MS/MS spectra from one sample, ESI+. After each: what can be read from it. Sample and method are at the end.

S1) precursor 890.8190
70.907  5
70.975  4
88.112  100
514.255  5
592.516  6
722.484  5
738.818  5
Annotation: Ion formula C56H108NO6+; adduct and structure open. Estimated probability 0.91.

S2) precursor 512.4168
61.923  4
75.926  5
89.060  70 "C4H9O2+"
133.086  100 "C6H13O3+"
170.054  5
177.112  42 "C8H17O4+"
239.147  6
256.263  8 "C16H34NO+"
327.202  82 "C14H31O8+"
354.165  6
371.673  6
400.385  6
Annotation: Likely formula C26H54O8 ([M+NH4]+, ion C26H58NO8+). Estimated probability 0.94.
Chance of each structure for C26H54O8 [M+NH4]+: Dodecylheptaglycol, CCCCCCCCCCCCOCCOCCOCCOCCOCCOCCOCCO, p=30%; CCCCCCCCCCC(C)OCCOCCOCCOCCOCCOCCOCCO (in silico), p=5%; not listed, p=65%

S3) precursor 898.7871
81.070  7 "C6H9+"
84.018  6
95.086  8 "C7H11+"
123.027  6
163.192  5
221.140  5
263.237  8 "C18H31O+"
272.160  6
277.945  6
324.006  6
347.846  7
599.504  61 "C39H67O4+"
601.520  100 "C39H69O4+"
631.677  9 "C44H87O+"
726.558  6
Annotation: Lipid: TG 54:5 (C57H100O6, [M+NH4]+). Sum composition; the individual chains are not resolved.

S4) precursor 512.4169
68.976  5
73.894  5
89.060  71 "C4H9O2+"
96.109  6
107.910  5
133.086  100 "C6H13O3+"
177.112  31 "C8H17O4+"
194.049  7
221.137  9
256.264  33 "C16H34NO+"
283.264  10
327.202  70 "C14H31O8+"
Annotation: Ion formula C26H58NO8+; adduct and structure open. Estimated probability 0.99.

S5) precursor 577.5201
55.055  3 "C4H7+"
57.070  14 "C4H9+"
67.055  8 "C5H7+"
69.070  10 "C5H9+"
71.086  14 "C5H11+"
81.070  18 "C6H9+"
83.086  17 "C6H11+"
85.101  10 "C6H13+"
93.070  2 "C7H9+"
95.086  26 "C7H11+"
97.101  13 "C7H13+"
107.086  2 "C8H11+"
109.101  17 "C8H13+"
111.117  6 "C8H15+"
113.096  2 "C7H13O+"
121.101  6 "C9H13+"
123.117  8 "C9H15+"
125.132  2 "C9H17+"
135.117  5 "C10H15+"
137.133  4 "C10H17+"
149.133  4 "C11H17+"
151.148  3 "C11H19+"
163.148  2 "C12H19+"
165.164  2 "C12H21+"
239.237  10 "C16H31O+"
247.242  3 "C18H31+"
265.253  10 "C18H33O+"
577.520  100 "C37H69O4+ (precursor)"
Annotation: Ion formula C37H69O4+; adduct and structure open. Likely class: Glycerolipids. Estimated probability 1.00.

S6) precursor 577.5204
81.070  11 "C6H9+"
85.101  10 "C6H13+"
95.086  12 "C7H11+"
97.101  10 "C7H13+"
130.942  10
262.166  11
577.518  100 "C37H69O4+ (precursor)"
Annotation: Ion formula C37H69O4+; adduct and structure open. Estimated probability 0.95.

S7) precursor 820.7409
71.086  3
81.070  12 "C6H9+"
83.086  11 "C6H11+"
95.085  11 "C7H11+"
109.101  6 "C8H13+"
121.101  5 "C9H13+"
123.117  3
137.133  3
211.206  3
237.222  4
265.254  4 "C18H33O+"
311.261  4
507.570  3
521.457  100 "C33H61O4+"
547.471  20 "C35H63O4+"
549.488  79 "C35H65O4+"
575.507  43
577.518  5 "C37H69O4+"
603.534  15 "C39H71O4+"
Annotation: triacylglycerol; TG 48:2; C51H94O6; [M+NH4]+. Sum composition; the individual chains are not resolved.

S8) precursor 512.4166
56.960  6
74.085  6
82.968  6
89.060  92 "C4H9O2+"
110.146  7
133.086  100 "C6H13O3+"
177.113  37 "C8H17O4+"
239.151  8
256.264  13 "C16H34NO+"
283.263  13
327.201  86 "C14H31O8+"
Annotation: Likely formula C26H54O8 ([M+NH4]+, ion C26H58NO8+). Estimated probability 0.94.
Chance of each structure for C26H54O8 [M+NH4]+: Dodecylheptaglycol, CCCCCCCCCCCCOCCOCCOCCOCCOCCOCCOCCO, p=30%; CCCCCCCCCCC(C)OCCOCCOCCOCCOCCOCCOCCO (in silico), p=5%; not listed, p=65%

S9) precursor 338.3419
57.070  12 "C4H9+"
69.070  13 "C5H9+"
71.086  12 "C5H11+"
81.070  14 "C6H9+"
83.086  26 "C6H11+"
95.086  11 "C7H11+"
97.101  25 "C7H13+"
100.076  4 "C5H10NO+"
107.086  4 "C8H11+"
109.101  12 "C8H13+"
111.117  23 "C8H15+"
114.092  4 "C6H12NO+"
121.101  11 "C9H13+"
123.117  10 "C9H15+"
128.107  11 "C7H14NO+"
135.117  12 "C10H15+"
137.133  4 "C10H17+"
142.123  5 "C8H16NO+"
149.133  11 "C11H17+"
163.148  4 "C12H19+"
167.144  3 "C11H19O+"
170.154  4 "C10H20NO+"
177.164  4 "C13H21+"
240.233  4 "C15H30NO+ (C7H14 lost)"
254.247  4 "C16H32NO+ (C6H12 lost)"
303.305  30 "C22H39+ (H2O + NH3 lost)"
321.315  43 "C22H41O+ (NH3 lost)"
338.342  100 "C22H44NO+ (precursor)"
Annotation: Lipid FA 22:1 amide (C22H43NO, [M+H]+), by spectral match. The chain is known only by its carbons and double bonds.

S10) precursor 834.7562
67.001  12
70.933  15
461.437  19 "C31H57O2+"
477.012  19
479.135  17
535.472  88 "C34H63O4+"
537.488  21 "C34H65O4+"
549.488  20 "C35H65O4+"
563.502  100 "C36H67O4+"
575.502  28 "C37H67O4+"
603.535  32 "C39H71O4+"
735.216  19
Annotation: [M+NH4]+ of TG 49:2, C52H96O6 (rule-based lipid annotation).

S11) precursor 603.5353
55.055  5 "C4H7+"
57.070  4 "C4H9+"
69.070  15 "C5H9+"
71.086  3 "C5H11+"
79.054  2 "C6H7+"
81.070  20 "C6H9+"
83.086  18 "C6H11+"
85.101  3 "C6H13+"
93.070  4 "C7H9+"
95.086  28 "C7H11+"
97.101  17 "C7H13+"
107.086  4 "C8H11+"
109.101  16 "C8H13+"
111.117  8 "C8H15+"
113.096  3 "C7H13O+"
121.101  13 "C9H13+"
123.117  6 "C9H15+"
135.117  14 "C10H15+"
137.133  3 "C10H17+"
139.112  2 "C9H15O+"
149.133  7 "C11H17+"
151.148  4 "C11H19+"
153.127  2 "C10H17O+"
163.148  3 "C12H19+"
165.164  3 "C12H21+"
247.242  7 "C18H31+"
265.253  23 "C18H33O+"
603.535  100 "C39H71O4+ (precursor)"
Annotation: Ion formula C39H71O4+; adduct and structure open. Likely class: Glycerolipids. Estimated probability 1.00.

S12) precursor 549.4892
52.001  5
57.070  8 "C4H9+"
60.924  5
71.086  9 "C5H11+"
81.070  7 "C6H9+"
87.976  5
95.086  12 "C7H11+"
97.102  9 "C7H13+"
109.101  9 "C8H13+"
121.102  5 "C9H13+"
123.117  7 "C9H15+"
135.117  7 "C10H15+"
313.275  11 "C19H37O3+"
549.489  100 "C35H65O4+ (precursor)"
Annotation: Ion formula C35H65O4+; adduct and structure open. Likely class: Glycerolipids. Estimated probability 1.00.

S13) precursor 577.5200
55.055  2 "C4H7+"
57.070  16 "C4H9+"
67.055  8 "C5H7+"
69.070  12 "C5H9+"
71.086  14 "C5H11+"
81.070  20 "C6H9+"
83.086  22 "C6H11+"
85.102  10 "C6H13+"
90.873  1
95.086  28 "C7H11+"
97.102  11 "C7H13+"
109.101  16 "C8H13+"
111.117  4 "C8H15+"
121.101  4 "C9H13+"
123.117  8 "C9H15+"
135.117  6 "C10H15+"
137.133  6 "C10H17+"
149.132  3 "C11H17+"
151.148  2 "C11H19+"
239.238  12 "C16H31O+"
247.242  2 "C18H31+"
265.253  11 "C18H33O+"
512.436  2
577.519  100 "C37H69O4+ (precursor)"
Annotation: Ion formula C37H69O4+; adduct and structure open. Likely class: Glycerolipids. Estimated probability 1.00.

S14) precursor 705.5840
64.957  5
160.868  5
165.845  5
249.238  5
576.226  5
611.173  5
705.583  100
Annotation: Unknown.

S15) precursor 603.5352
55.055  4 "C4H7+"
57.070  5 "C4H9+"
67.055  11 "C5H7+"
69.070  11 "C5H9+"
71.086  2 "C5H11+"
81.070  16 "C6H9+"
83.086  18 "C6H11+"
85.101  2 "C6H13+"
93.070  2 "C7H9+"
95.086  24 "C7H11+"
97.101  17 "C7H13+"
107.086  4 "C8H11+"
109.101  15 "C8H13+"
111.117  6 "C8H15+"
113.097  2 "C7H13O+"
121.101  9 "C9H13+"
123.117  6 "C9H15+"
125.133  1 "C9H17+"
135.117  14 "C10H15+"
137.133  2 "C10H17+"
149.133  7 "C11H17+"
151.148  4 "C11H19+"
163.149  2 "C12H19+"
165.164  2 "C12H21+"
247.243  9 "C18H31+"
265.253  20 "C18H33O+"
357.966  1
603.535  100 "C39H71O4+ (precursor)"
Annotation: Likely formula C39H72O5 ([M+H-H2O]+, ion C39H71O4+). Estimated probability 0.91.

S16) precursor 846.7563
81.070  11 "C6H9+"
87.080  8
95.085  9 "C7H11+"
95.911  6
97.101  12 "C7H13+"
109.101  6 "C8H13+"
149.135  7
180.102  40 "C10H14NO2+"
220.133  8 "C13H18NO2+"
275.138  8
338.767  8
547.474  100 "C35H63O4+"
549.486  8 "C35H65O4+"
575.504  74 "C37H67O4+"
603.532  11
Annotation: Ion formula C53H100NO6+; adduct and structure open. Estimated probability 1.00.

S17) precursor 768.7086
70.945  16
81.070  17 "C6H9+"
87.978  22
227.969  18
495.440  32 "C31H59O4+"
523.471  100 "C33H63O4+"
590.776  20
764.941  24
Annotation: triacylglycerol; TG 44:0; C47H90O6; [M+NH4]+. Only the total of carbons and double bonds is known.

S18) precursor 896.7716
93.013  24
157.881  28
195.181  27
599.503  100 "C39H67O4+"
722.327  30
Annotation: Level 3: TG 54:6 | C57H98O6 | [M+NH4]+. Sum composition; the individual chains are not resolved.

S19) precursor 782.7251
91.901  9
376.691  11
495.443  15 "C31H59O4+"
509.458  100 "C32H61O4+"
523.473  73 "C33H63O4+"
537.488  61 "C34H65O4+"
708.469  15
Annotation: Level 3: TG 45:0 | C48H92O6 | [M+NH4]+. Sum composition; the individual chains are not resolved.

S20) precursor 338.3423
57.070  10 "C4H9+"
69.070  16 "C5H9+"
71.086  10 "C5H11+"
81.070  15 "C6H9+"
83.086  17 "C6H11+"
85.101  4 "C6H13+"
95.086  14 "C7H11+"
97.101  25 "C7H13+"
100.076  9 "C5H10NO+"
109.102  12 "C8H13+"
111.081  4 "C7H11O+"
111.117  16 "C8H15+"
114.091  12 "C6H12NO+"
123.117  8 "C9H15+"
125.133  3 "C9H17+"
128.107  9 "C7H14NO+"
135.117  12 "C10H15+"
139.112  7 "C9H15O+"
142.123  4 "C8H16NO+"
149.133  14 "C11H17+"
170.155  4 "C10H20NO+"
184.168  3
198.186  3 "C12H24NO+"
226.216  3 "C14H28NO+"
282.280  4
303.305  32 "C22H39+ (H2O + NH3 lost)"
321.316  43 "C22H41O+ (NH3 lost)"
338.342  100 "C22H44NO+ (precursor)"
Annotation: C22H43NO, seen as [M+H]+: FA 22:1 amide.

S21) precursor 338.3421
55.055  4 "C4H7+"
57.070  13 "C4H9+"
67.055  4 "C5H7+"
69.070  13 "C5H9+"
71.086  12 "C5H11+"
81.070  16 "C6H9+"
83.086  26 "C6H11+"
95.086  14 "C7H11+"
97.065  4 "C6H9O+"
97.102  26 "C7H13+"
100.076  5 "C5H10NO+"
109.101  15 "C8H13+"
111.080  7 "C7H11O+"
111.117  17 "C8H15+"
114.092  11 "C6H12NO+"
121.101  8 "C9H13+"
123.117  5 "C9H15+"
125.133  4 "C9H17+"
128.107  11 "C7H14NO+"
135.117  13 "C10H15+"
139.112  8 "C9H15O+"
149.133  12 "C11H17+"
153.127  4
163.148  5 "C12H19+"
170.154  3 "C10H20NO+"
303.305  29 "C22H39+ (H2O + NH3 lost)"
321.316  32 "C22H41O+ (NH3 lost)"
338.342  100 "C22H44NO+ (precursor)"
Annotation: Lipid FA 22:1 amide (C22H43NO, [M+H]+), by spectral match. Double-bond position and branching are not determined.

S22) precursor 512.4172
59.035  5
71.903  5
89.060  76 "C4H9O2+"
129.955  6
133.086  100 "C6H13O3+"
177.112  33 "C8H17O4+"
179.979  6
221.139  9 "C10H21O5+"
256.265  11 "C16H34NO+"
276.146  6
283.264  11
327.202  78 "C14H31O8+"
Annotation: Likely formula C26H54O8 ([M+NH4]+, ion C26H58NO8+). Estimated probability 0.94.
Chance of each structure for C26H54O8 [M+NH4]+: Dodecylheptaglycol, CCCCCCCCCCCCOCCOCCOCCOCCOCCOCCOCCO, p=30%; CCCCCCCCCCC(C)OCCOCCOCCOCCOCCOCCOCCO (in silico), p=5%; not listed, p=65%

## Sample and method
Organism or sample type: Homo sapiens
MS platform: Thermo Q Exactive Orbitrap
Preparation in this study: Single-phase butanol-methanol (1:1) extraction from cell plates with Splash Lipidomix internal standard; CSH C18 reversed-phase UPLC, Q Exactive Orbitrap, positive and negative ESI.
Material: LNCaP AI cells
Extract: butanol-methanol (1:1)
Method: positive polarity, reversed-phase C18
Strain: LNCaP AI
Run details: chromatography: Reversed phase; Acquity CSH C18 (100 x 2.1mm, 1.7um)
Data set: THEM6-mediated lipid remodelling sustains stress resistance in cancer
